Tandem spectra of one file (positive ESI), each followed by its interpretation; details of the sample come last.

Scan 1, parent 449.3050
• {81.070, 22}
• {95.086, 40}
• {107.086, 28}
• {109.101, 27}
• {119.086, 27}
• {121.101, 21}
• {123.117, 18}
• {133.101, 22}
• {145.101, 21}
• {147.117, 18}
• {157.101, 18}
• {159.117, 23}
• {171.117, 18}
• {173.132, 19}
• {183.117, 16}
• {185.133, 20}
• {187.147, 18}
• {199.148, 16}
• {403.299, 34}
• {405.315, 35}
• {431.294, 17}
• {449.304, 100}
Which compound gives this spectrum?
Level 3: related to the [M+H-2H2O]+ ion of a known compound, CC(C)=CC1CC(C2CCC3(C)C4=CCC5C(C)(C)C(O)CCC5(C)C4CC(C=O)=C23)C(O)O1, with +O (+15.9949 Da). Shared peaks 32, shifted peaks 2. Ion formula C30H41O3+. The formula is firmer than the structure. Observed at 404 s.
Assigned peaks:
81.070: C6H9+
95.086: C7H11+
107.086: C8H11+
109.101: C8H13+
119.086: C9H11+
157.101: C12H13+
171.117: C13H15+
183.117: C14H15+
185.133: C14H17+
187.147: C14H19+
403.299: C29H39O+ (loss of CH2O2)
405.315: C29H41O+ (loss of CO2)
431.294: C30H39O2+ (loss of H2O)
449.304: C30H41O3+ (precursor)

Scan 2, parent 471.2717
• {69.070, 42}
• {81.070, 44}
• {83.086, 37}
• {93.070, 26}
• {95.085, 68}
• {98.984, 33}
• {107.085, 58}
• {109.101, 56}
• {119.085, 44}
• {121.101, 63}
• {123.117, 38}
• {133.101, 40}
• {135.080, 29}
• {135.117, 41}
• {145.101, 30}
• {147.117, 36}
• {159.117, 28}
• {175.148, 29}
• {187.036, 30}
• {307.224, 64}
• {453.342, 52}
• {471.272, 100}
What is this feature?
C26H40NaO6+; most likely C26H40O6 as [M+Na]+. No structure assigned. (p = 0.94). Observed at 398 s.
Assigned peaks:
69.070: C5H9+
81.070: C6H9+
83.086: C6H11+
93.070: C7H9+
95.085: C7H11+
107.085: C8H11+
109.101: C8H13+
119.085: C9H11+
135.080: C9H11O+
175.148: C13H19+
187.036: C9H8NaO3+
307.224: C17H32NaO3+ (loss of C9H8O3)
471.272: C26H40NaO6+ (precursor)

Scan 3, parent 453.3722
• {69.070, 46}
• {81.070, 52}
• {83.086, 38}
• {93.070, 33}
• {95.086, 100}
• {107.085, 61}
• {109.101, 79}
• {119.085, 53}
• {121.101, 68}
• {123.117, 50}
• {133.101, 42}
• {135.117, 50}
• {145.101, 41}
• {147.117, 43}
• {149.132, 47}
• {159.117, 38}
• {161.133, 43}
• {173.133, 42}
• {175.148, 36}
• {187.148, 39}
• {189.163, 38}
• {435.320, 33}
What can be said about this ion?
Ion formula C31H49O2+; adduct and structure open. (p = 1.00). Observed at 443 s.
Assigned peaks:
69.070: C5H9+
81.070: C6H9+
83.086: C6H11+
93.070: C7H9+
95.086: C7H11+
107.085: C8H11+
109.101: C8H13+
119.085: C9H11+
149.132: C11H17+
175.148: C13H19+
187.148: C14H19+
189.163: C14H21+

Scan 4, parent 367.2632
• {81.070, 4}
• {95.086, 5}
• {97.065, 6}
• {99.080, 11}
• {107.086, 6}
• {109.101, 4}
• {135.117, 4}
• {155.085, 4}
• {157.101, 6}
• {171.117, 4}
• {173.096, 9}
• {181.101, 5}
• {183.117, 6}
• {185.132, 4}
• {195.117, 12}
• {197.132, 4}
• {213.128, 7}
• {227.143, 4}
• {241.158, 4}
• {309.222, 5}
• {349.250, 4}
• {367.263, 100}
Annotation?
Ion formula C25H35O2+; adduct and structure open. (p = 0.93). Observed at 417 s.
Candidates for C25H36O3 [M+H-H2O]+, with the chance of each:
CC(=O)CCC(C)C1CCC2C3C4OC4C4=CC(=O)CCC4(C)C3CCC12C: 0.23
CC(=O)C=CC(C)C1CCC2C3C(=O)C=C4CC(O)CCC4(C)C3CCC12C: 0.05
other: 0.72
Assigned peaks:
81.070: C6H9+
95.086: C7H11+
97.065: C6H9O+
99.080: C6H11O+
107.086: C8H11+
109.101: C8H13+
155.085: C12H11+
157.101: C12H13+
171.117: C13H15+ (loss of C12H20O2)
173.096: C12H13O+ (loss of C13H22O)
181.101: C14H13+ (loss of C11H22O2)
183.117: C14H15+ (loss of C11H20O2)
185.132: C14H17+ (loss of C11H18O2)
195.117: C15H15+ (loss of C10H20O2)
197.132: C15H17+ (loss of C10H18O2)
213.128: C15H17O+ (loss of C10H18O)
227.143: C16H19O+ (loss of C9H16O)
241.158: C17H21O+ (loss of C8H14O)
309.222: C22H29O+ (loss of C3H6O)
367.263: C25H35O2+ (precursor)

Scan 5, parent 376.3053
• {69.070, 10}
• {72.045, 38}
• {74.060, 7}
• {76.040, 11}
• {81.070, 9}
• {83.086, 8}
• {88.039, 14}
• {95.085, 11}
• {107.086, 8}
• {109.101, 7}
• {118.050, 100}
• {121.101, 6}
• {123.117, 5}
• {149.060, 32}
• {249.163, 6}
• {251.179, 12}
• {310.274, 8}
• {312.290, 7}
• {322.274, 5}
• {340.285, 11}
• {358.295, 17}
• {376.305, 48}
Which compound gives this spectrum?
C20H42NO5+; most likely C20H41NO5 as [M+H]+. No structure assigned. (p = 0.95). Observed at 351 s.
Candidates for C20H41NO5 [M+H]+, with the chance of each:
CCCCCCCCCCCCCCC(O)C(O)C(CO)NCC(=O)O (in silico): 0.19
other: 0.81
Assigned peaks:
69.070: C5H9+
72.045: C3H6NO+
74.060: C3H8NO+
76.040: C2H6NO2+
81.070: C6H9+
83.086: C6H11+
88.039: C3H6NO2+
95.085: C7H11+
107.086: C8H11+
109.101: C8H13+
118.050: C4H8NO3+
149.060: C9H9O2+
310.274: C19H36NO2+ (loss of CH6O3)
312.290: C19H38NO2+ (loss of CH2O2 + H2O)
322.274: C20H36NO2+ (loss of 3 H2O)
340.285: C20H38NO3+ (loss of 2 H2O)
358.295: C20H40NO4+ (loss of H2O)
376.305: C20H42NO5+ (precursor)

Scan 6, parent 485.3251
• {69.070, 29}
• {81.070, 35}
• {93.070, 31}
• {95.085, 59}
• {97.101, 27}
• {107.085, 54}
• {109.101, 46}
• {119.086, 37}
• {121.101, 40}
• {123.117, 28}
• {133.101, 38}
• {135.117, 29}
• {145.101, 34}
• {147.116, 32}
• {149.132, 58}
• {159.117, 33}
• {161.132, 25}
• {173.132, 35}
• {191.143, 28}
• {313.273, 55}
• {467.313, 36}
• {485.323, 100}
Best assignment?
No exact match. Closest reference: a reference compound, COC(=O)C1(C)CCC2(C)CCC3(C)C(=C2C1)CC(=O)C1C2(C)CCC(=O)C(C)(C)C2CCC13C ([M+H]+ 483.3469), shifted by +1.9793 (+O -CH2). 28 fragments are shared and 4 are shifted. Ion C30H45O5+, neutral C30H44O5. The scaffold is a hypothesis. Observed at 385 s.
Assigned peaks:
69.070: C5H9+
81.070: C6H9+
93.070: C7H9+
95.085: C7H11+
107.085: C8H11+
109.101: C8H13+
119.086: C9H11+
149.132: C11H17+
191.143: C13H19O+
485.323: C30H45O5+ (precursor)

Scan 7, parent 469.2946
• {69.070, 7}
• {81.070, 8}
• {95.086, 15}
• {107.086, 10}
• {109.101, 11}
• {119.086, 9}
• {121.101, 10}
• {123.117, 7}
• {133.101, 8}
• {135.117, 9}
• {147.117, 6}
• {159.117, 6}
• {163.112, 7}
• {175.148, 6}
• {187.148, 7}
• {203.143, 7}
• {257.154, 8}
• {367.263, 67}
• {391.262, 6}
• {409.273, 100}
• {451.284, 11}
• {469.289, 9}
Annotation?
Ion formula C29H41O5+; adduct and structure open. (p = 0.99). Observed at 364 s.
Assigned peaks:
69.070: C5H9+
81.070: C6H9+
95.086: C7H11+
107.086: C8H11+
109.101: C8H13+
119.086: C9H11+
163.112: C11H15O+
175.148: C13H19+
187.148: C14H19+
203.143: C14H19O+
257.154: C17H21O2+
367.263: C25H35O2+ (loss of C4H6O3)
391.262: C27H35O2+ (loss of C2H6O3)
409.273: C27H37O3+ (loss of C2H4O2)
451.284: C29H39O4+ (loss of H2O)

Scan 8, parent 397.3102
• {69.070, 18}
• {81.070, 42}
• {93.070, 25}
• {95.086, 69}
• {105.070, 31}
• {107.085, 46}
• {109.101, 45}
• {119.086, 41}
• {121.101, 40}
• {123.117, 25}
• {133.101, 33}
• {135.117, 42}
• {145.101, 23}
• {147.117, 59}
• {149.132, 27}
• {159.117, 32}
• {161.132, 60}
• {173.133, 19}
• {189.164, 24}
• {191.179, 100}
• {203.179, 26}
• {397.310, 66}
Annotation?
Level 3: related to the [M+H-H2O]+ ion of Trametenolic acid, CC(C)=CCCC(C(=O)O)C1CCC2(C)C3=C(CCC12C)C1(C)CCC(O)C(C)(C)C1CC3, with -C3H6 (-42.0470 Da). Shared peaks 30, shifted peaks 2. Ion formula C27H41O2+. Observed at 419 s.
Assigned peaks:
69.070: C5H9+
81.070: C6H9+
93.070: C7H9+
95.086: C7H11+
105.070: C8H9+
107.085: C8H11+
109.101: C8H13+
119.086: C9H11+
149.132: C11H17+
189.164: C14H21+
191.179: C14H23+
203.179: C15H23+ (loss of C12H18O2)
397.310: C27H41O2+ (precursor)

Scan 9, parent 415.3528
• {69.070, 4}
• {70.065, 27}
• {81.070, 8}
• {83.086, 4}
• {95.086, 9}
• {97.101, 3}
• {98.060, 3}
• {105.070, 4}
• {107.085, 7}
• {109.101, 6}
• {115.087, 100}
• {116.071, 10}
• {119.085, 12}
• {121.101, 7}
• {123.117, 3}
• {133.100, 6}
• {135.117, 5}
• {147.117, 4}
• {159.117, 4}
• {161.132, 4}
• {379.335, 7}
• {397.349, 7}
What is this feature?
C23H47N2O4+; most likely C23H46N2O4 as [M+H]+. No structure assigned. (p = 0.97). Observed at 370 s.
Assigned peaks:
70.065: C4H8N+
81.070: C6H9+
95.086: C7H11+
107.085: C8H11+
109.101: C8H13+
115.087: C5H11N2O+
116.071: C5H10NO2+
119.085: C9H11+

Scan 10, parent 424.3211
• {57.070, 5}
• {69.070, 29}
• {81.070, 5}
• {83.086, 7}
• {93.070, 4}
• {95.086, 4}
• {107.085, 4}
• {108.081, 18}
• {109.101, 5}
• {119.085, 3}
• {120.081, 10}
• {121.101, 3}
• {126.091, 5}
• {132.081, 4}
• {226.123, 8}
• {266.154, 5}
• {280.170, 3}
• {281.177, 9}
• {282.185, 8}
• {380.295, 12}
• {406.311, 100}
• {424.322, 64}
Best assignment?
Ion formula C28H42NO2+; adduct and structure open. (p = 1.00). Observed at 400 s.
Assigned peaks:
57.070: C4H9+
69.070: C5H9+
81.070: C6H9+
83.086: C6H11+
95.086: C7H11+
107.085: C8H11+
108.081: C7H10N+
109.101: C8H13+
120.081: C8H10N+
126.091: C7H12NO+
226.123: C15H16NO+ (loss of C13H26O)
266.154: C18H20NO+ (loss of C10H22O)
282.185: C19H24NO+ (loss of C9H18O)
380.295: C26H38NO+ (loss of C2H4O)
406.311: C28H40NO+ (loss of H2O)
424.322: C28H42NO2+ (precursor)

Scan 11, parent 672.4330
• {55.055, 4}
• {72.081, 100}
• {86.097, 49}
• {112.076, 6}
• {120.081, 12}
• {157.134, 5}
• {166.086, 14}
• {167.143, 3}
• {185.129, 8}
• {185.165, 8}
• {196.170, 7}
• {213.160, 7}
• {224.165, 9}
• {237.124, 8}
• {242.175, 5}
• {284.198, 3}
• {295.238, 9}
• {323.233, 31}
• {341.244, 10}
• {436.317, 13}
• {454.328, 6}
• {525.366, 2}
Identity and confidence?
C36H58N5O7+; most likely C36H57N5O7 as [M+H]+. No structure assigned. Class: Peptidomimetics. (p = 0.99). Observed at 401 s.
Assigned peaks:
55.055: C4H7+
72.081: C4H10N+
86.097: C5H12N+
112.076: C6H10NO+
120.081: C8H10N+
157.134: C8H17N2O+
166.086: C9H12NO2+
185.129: C9H17N2O2+
185.165: C10H21N2O+
196.170: C12H22NO+
213.160: C11H21N2O2+
224.165: C13H22NO2+
237.124: C12H17N2O3+
242.175: C13H24NO3+
295.238: C17H31N2O2+
323.233: C18H31N2O3+
341.244: C18H33N2O4+
436.317: C24H42N3O4+
454.328: C24H44N3O5+

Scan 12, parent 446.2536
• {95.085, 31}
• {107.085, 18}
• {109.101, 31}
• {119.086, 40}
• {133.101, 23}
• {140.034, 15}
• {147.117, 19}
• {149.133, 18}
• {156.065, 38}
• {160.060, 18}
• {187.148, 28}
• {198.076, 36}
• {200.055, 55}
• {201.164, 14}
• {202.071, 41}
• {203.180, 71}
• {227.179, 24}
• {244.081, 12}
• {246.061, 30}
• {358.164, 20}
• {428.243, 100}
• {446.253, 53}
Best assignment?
Level 2: C25H35NO6 | [M+H]+ | CC=C(C)C1C=CC2CC(C)CC(C)C2C1C(O)=C1C(=O)NC(CC(C)(O)C(=O)O)C1=O. Observed at 403 s.
Assigned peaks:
95.085: C7H11+
107.085: C8H11+
109.101: C8H13+
119.086: C9H11+
140.034: C6H6NO3+
149.133: C11H17+
156.065: C7H10NO3+
160.060: C6H10NO4+
187.148: C14H19+
198.076: C9H12NO4+
200.055: C8H10NO5+
201.164: C15H21+
202.071: C8H12NO5+
203.180: C15H23+
227.179: C17H23+
244.081: C10H14NO6+
358.164: C20H24NO5+ (loss of C5H12O)
428.243: C25H34NO5+ (loss of H2O)
446.253: C25H36NO6+ (precursor)

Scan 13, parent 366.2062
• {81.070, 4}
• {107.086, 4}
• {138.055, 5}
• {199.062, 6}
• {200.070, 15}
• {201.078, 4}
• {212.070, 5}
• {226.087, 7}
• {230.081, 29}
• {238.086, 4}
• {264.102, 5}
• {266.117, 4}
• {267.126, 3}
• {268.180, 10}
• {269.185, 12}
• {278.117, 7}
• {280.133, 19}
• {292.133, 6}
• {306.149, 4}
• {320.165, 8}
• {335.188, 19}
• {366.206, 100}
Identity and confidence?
Ion formula C23H28NO3+; adduct and structure open. (p = 0.99). Observed at 399 s.
Assigned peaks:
81.070: C6H9+
107.086: C8H11+
138.055: C7H8NO2+
199.062: C12H9NO2+•
200.070: C12H10NO2+ (loss of C11H18O)
201.078: C12H11NO2+•
212.070: C13H10NO2+ (loss of C10H18O)
226.087: C14H12NO2+ (loss of C9H16O)
230.081: C13H12NO3+ (loss of C10H16)
238.086: C15H12NO2+ (loss of C8H16O)
264.102: C17H14NO2+ (loss of C6H14O)
266.117: C17H16NO2+ (loss of C6H12O)
267.126: C17H17NO2+•
278.117: C18H16NO2+ (loss of C5H12O)
280.133: C18H18NO2+ (loss of C5H10O)
292.133: C19H18NO2+ (loss of C4H10O)
306.149: C20H20NO2+ (loss of C3H8O)
320.165: C21H22NO2+ (loss of C2H6O)
335.188: C22H25NO2+•
366.206: C23H28NO3+ (precursor)

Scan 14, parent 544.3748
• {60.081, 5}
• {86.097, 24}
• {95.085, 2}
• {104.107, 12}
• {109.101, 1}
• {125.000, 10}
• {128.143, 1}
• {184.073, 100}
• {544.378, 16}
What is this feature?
Ion formula C29H55NO6P+; adduct and structure open. (p = 0.97). Observed at 394 s.
Candidates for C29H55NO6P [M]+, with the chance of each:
CC1CC=CCCC=CCCCCCCCCCCCCC(OP(=O)(O)OCC[N+](C)(C)C)CC(=O)O1: 0.11
other: 0.89
Assigned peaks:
60.081: C3H10N+
86.097: C5H12N+
104.107: C5H14NO+
125.000: C2H6O4P+
184.073: C5H15NO4P+
544.378: C29H55NO6P+ (precursor)

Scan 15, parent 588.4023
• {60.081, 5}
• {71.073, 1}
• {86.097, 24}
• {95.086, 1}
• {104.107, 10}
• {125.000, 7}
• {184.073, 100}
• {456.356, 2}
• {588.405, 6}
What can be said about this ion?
LPC 23:3, C31H58NO7P, [M+H]+; lysophosphatidylcholine by its class-specific fragments. Double-bond position and branching are not determined. Observed at 354 s.
Assigned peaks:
60.081: C3H10N+
86.097: C5H12N+
104.107: C5H14NO+
125.000: C2H6O4P+
184.073: C5H15NO4P+
588.405: C31H59NO7P+ (precursor)

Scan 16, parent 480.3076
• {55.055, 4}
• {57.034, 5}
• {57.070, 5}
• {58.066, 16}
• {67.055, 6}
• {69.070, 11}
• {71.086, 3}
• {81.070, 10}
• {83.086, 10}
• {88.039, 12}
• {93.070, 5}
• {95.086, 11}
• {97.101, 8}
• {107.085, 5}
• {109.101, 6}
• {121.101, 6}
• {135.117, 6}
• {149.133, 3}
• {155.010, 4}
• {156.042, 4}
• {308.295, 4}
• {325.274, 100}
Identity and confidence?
C23H47NO7P+; most likely C23H46NO7P as [M+H]+. No structure assigned. (p = 0.98). Observed at 365 s.
Candidates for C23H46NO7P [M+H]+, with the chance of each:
CCCCCCCC=CCCCCCCCC(=O)OCC(O)COP(=O)(O)OCCNC (in silico): 0.11
CCCCCCC1CC1CCCCCCCC(=O)OCC(O)COP(=O)(O)OCCNC (in silico): 0.03
other: 0.86
Assigned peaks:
55.055: C4H7+
57.034: C3H5O+
57.070: C4H9+
58.066: C3H8N+
67.055: C5H7+
69.070: C5H9+
81.070: C6H9+
83.086: C6H11+
88.039: C3H6NO2+
93.070: C7H9+
95.086: C7H11+
97.101: C7H13+
107.085: C8H11+
109.101: C8H13+
155.010: C3H8O5P+
308.295: C20H38NO+ (loss of C3H9O6P)
325.274: C20H37O3+ (loss of C3H10NO4P)

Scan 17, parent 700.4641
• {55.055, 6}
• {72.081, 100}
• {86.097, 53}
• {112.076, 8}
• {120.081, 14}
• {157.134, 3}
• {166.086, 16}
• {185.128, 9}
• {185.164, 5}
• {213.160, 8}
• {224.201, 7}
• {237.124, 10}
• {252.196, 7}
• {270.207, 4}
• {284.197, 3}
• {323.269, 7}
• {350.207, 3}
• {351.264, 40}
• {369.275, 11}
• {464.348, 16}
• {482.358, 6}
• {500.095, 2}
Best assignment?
C38H62N5O7+; most likely C38H61N5O7 as [M+H]+. No structure assigned. (p = 0.98). Observed at 439 s.
Candidates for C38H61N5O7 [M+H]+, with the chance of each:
Scopularide b, CCCCCCCCC(C)C1CC(=O)NCC(=O)NC(C(C)C)C(=O)NC(CC(C)C)C(=O)NC(C)C(=O)NC(Cc2ccccc2)C(=O)O1: 0.25
CCCCCC(C)CC(C)C1CC(=O)NCC(=O)NC(C(C)C)C(=O)NC(CC(C)C)C(=O)NC(C)C(=O)NC(Cc2ccccc2)C(=O)O1 (in silico): 0.05
other: 0.70
Assigned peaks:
55.055: C4H7+
72.081: C4H10N+
86.097: C5H12N+
112.076: C6H10NO+
120.081: C8H10N+
166.086: C9H12NO2+
185.128: C9H17N2O2+
185.164: C10H21N2O+
213.160: C11H21N2O2+
224.201: C14H26NO+
237.124: C12H17N2O3+
252.196: C15H26NO2+
270.207: C15H28NO3+
323.269: C19H35N2O2+
351.264: C20H35N2O3+
369.275: C20H37N2O4+
464.348: C26H46N3O4+
482.358: C26H48N3O5+

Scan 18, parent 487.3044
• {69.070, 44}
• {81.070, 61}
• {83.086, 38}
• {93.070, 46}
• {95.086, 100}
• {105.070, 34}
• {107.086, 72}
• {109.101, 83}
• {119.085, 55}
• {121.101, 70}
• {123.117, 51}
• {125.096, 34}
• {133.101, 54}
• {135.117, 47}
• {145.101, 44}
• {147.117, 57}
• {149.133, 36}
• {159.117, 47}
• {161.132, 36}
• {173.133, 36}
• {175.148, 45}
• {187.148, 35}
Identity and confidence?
Best ion formula, uncertain: C29H43O6+. (p = 0.74). Observed at 342 s.
Assigned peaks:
69.070: C5H9+
81.070: C6H9+
83.086: C6H11+
93.070: C7H9+
95.086: C7H11+
105.070: C8H9+
107.086: C8H11+
109.101: C8H13+
119.085: C9H11+
125.096: C8H13O+
149.133: C11H17+
175.148: C13H19+
187.148: C14H19+

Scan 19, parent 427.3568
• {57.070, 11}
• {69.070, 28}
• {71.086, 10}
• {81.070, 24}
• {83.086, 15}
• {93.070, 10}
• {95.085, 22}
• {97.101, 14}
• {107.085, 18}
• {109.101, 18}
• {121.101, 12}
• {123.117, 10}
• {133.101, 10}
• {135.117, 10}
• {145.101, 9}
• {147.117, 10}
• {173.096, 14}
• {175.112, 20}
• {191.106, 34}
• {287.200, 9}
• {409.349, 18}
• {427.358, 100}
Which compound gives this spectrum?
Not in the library, but it fragments like Ergosterol peroxide (CC(C)C(C)C=CC(C)C1CCC2C1(C)CCC1C23C=CC2(CC(O)CCC12C)OO3) offset by -1.9793 = +CH2 -O. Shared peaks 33, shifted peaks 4. That gives C29H46O2 ([M+H]+). The scaffold is a hypothesis. Observed at 420 s.
Assigned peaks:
57.070: C4H9+
69.070: C5H9+
81.070: C6H9+
83.086: C6H11+
93.070: C7H9+
95.085: C7H11+
97.101: C7H13+
107.085: C8H11+
109.101: C8H13+
173.096: C12H13O+
175.112: C12H15O+
191.106: C12H15O2+
427.358: C29H47O2+ (precursor)

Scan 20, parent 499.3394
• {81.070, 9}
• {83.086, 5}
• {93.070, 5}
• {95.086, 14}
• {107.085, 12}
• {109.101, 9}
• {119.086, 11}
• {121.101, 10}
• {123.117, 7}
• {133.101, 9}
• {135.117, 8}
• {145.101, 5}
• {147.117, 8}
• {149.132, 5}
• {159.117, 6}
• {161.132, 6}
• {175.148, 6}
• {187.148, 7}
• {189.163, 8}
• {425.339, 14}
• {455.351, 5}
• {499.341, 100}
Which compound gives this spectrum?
Ion formula C29H48NaO5+; adduct and structure open. Another ion of the same compound would help confirm this. (p = 0.95). Observed at 445 s.
Assigned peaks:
81.070: C6H9+
83.086: C6H11+
93.070: C7H9+
95.086: C7H11+
107.085: C8H11+
109.101: C8H13+
119.086: C9H11+
149.132: C11H17+
175.148: C13H19+
187.148: C14H19+
189.163: C14H21+
425.339: C27H46NaO2+ (loss of C2H2O3)
455.351: C28H48NaO3+ (loss of CO2)
499.341: C29H48NaO5+ (precursor)

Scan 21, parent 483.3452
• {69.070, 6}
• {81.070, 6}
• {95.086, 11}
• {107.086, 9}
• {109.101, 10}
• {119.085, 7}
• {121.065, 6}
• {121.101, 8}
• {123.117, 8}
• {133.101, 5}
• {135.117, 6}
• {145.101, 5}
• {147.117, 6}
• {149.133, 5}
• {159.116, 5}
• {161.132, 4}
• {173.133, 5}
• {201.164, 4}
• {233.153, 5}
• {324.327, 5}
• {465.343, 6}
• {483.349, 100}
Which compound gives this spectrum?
Ion formula C31H47O4+; adduct and structure open. (p = 1.00). Observed at 426 s.
Assigned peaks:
69.070: C5H9+
81.070: C6H9+
95.086: C7H11+
107.086: C8H11+
109.101: C8H13+
119.085: C9H11+
121.065: C8H9O+
149.133: C11H17+
201.164: C15H21+
233.153: C15H21O2+
483.349: C31H47O4+ (precursor)

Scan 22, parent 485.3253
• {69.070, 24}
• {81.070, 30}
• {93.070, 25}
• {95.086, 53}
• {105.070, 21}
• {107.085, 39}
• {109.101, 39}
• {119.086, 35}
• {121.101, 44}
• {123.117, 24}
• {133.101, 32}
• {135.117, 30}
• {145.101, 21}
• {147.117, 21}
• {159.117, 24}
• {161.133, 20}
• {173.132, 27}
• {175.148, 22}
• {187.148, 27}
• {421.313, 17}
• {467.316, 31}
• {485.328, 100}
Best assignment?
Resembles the [M+H]+ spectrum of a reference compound (CC1(C(=O)O)CCC2(C)CCC3(C)C(=C2C1)CC(=O)C1C2(C)CCC(=O)C(C)(C)C2CCC13C, m/z 469.3312); the precursor differs by +O. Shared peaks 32, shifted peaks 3. So [M+H]+ of C30H44O5. Most simply an extra oxygen (hydroxylated or oxidized form), position undetermined. The scaffold is a hypothesis. Observed at 362 s.
Assigned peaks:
69.070: C5H9+
81.070: C6H9+
93.070: C7H9+
95.086: C7H11+
105.070: C8H9+
107.085: C8H11+
109.101: C8H13+
119.086: C9H11+
175.148: C13H19+
187.148: C14H19+
467.316: C30H43O4+ (loss of H2O)
485.328: C30H45O5+ (precursor)

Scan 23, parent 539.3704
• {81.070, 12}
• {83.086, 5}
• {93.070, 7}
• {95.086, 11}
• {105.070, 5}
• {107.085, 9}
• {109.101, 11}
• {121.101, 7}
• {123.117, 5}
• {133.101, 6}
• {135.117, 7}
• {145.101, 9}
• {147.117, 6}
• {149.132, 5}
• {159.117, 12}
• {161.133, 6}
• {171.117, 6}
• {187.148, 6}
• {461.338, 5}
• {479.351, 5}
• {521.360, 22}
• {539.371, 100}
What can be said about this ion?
C32H52NaO5+; most likely C32H52O5 as [M+Na]+. No structure assigned. (p = 0.97). Observed at 444 s.
Assigned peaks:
81.070: C6H9+
83.086: C6H11+
93.070: C7H9+
95.086: C7H11+
105.070: C8H9+
107.085: C8H11+
109.101: C8H13+
149.132: C11H17+
171.117: C13H15+
187.148: C14H19+
461.338: C30H46NaO2+ (loss of C2H6O3)
521.360: C32H50NaO4+ (loss of H2O)
539.371: C32H52NaO5+ (precursor)

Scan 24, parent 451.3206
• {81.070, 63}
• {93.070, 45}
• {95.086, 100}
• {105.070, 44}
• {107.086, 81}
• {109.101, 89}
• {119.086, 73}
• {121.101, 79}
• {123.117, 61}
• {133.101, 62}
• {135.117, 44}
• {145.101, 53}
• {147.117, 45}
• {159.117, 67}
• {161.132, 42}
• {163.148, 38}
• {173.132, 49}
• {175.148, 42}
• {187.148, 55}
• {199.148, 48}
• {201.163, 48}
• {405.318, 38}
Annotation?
Level 3: related to the [M+H-H2O]+ ion of enoxolone, CC1(C(=O)O)CCC2(C)CCC3(C)C(=CC(=O)C4C5(C)CCC(O)C(C)(C)C5CCC43C)C2C1, with -H2 (-2.0157 Da). 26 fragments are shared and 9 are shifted. Ion formula C30H43O3+. Treat the relationship as a lead only. Observed at 363 s.
Assigned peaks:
81.070: C6H9+
93.070: C7H9+
95.086: C7H11+
105.070: C8H9+
107.086: C8H11+
109.101: C8H13+
119.086: C9H11+
163.148: C12H19+
175.148: C13H19+
187.148: C14H19+
199.148: C15H19+
201.163: C15H21+

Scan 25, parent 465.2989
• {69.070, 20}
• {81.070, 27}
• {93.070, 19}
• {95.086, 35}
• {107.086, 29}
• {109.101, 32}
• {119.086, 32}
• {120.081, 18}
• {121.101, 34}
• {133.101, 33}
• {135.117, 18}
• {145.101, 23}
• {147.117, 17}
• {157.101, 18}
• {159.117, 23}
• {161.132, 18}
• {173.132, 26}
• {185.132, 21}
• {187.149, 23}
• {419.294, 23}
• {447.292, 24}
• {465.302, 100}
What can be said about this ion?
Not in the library, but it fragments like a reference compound (CC1(C(=O)O)CCC2(C)CCC3(C)C(=C2C1)CC(=O)C1C2(C)CCC(=O)C(C)(C)C2CCC13C) offset by -4.0313 = -H4. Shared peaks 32, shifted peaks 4. Formula C30H40O4, [M+H]+. Suggests four fewer hydrogens (two more double bonds or rings). The scaffold is a hypothesis. Observed at 351 s.
Assigned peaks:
69.070: C5H9+
81.070: C6H9+
93.070: C7H9+
95.086: C7H11+
107.086: C8H11+
109.101: C8H13+
119.086: C9H11+
157.101: C12H13+
185.132: C14H17+
187.149: C14H19+
419.294: C29H39O2+ (loss of CH2O2)
465.302: C30H41O4+ (precursor)

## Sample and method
Source given for the study: environmental samples
Mass spectrometer: Q Exactive
Study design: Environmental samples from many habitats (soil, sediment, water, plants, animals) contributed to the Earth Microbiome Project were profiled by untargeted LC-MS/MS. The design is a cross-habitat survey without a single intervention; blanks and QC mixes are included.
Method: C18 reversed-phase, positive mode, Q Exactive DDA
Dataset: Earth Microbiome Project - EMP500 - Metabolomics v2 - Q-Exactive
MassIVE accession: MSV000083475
